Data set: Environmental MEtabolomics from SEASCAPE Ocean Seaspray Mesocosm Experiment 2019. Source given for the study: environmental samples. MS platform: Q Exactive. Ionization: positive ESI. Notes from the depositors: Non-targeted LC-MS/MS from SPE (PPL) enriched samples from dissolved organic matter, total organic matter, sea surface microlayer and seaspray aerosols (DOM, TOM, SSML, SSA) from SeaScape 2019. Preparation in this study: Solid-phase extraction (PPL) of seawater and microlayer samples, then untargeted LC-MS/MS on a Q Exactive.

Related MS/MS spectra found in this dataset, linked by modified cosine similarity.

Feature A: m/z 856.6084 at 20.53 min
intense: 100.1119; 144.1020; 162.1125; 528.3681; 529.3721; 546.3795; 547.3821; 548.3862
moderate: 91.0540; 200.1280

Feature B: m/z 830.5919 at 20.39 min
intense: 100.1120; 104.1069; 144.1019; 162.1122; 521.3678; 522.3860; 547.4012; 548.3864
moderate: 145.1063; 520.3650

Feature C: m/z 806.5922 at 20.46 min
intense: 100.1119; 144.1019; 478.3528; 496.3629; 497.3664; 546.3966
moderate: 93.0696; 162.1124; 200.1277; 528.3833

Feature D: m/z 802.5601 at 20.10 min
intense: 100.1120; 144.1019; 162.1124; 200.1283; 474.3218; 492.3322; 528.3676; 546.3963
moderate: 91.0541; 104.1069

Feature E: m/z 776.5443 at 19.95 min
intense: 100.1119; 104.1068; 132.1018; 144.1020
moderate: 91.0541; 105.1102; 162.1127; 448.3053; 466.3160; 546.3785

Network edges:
D to C: +4.0322, +H4
D to A: +54.0483, +C4H6
E to D: +26.0158, +C2H2
C to B: +23.9997, +C2

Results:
D: [M+H]+ of DGTS 40:11, C50H75NO7 (rule-based lipid annotation).
C: [M+H]+ of DGTS 40:9, C50H79NO7 (rule-based lipid annotation). Only the total of carbons and double bonds is known.
A: Lipid: DGTS 44:12 (C54H81NO7, [M+H]+). Only the total of carbons and double bonds is known.
E: DGTS or DGTA betaine lipid; DGTS 38:10; C48H73NO7; [M+H]+. Sum composition; the individual chains are not resolved.
B: Lipid: DGTS 42:11 (C52H79NO7, [M+H]+).
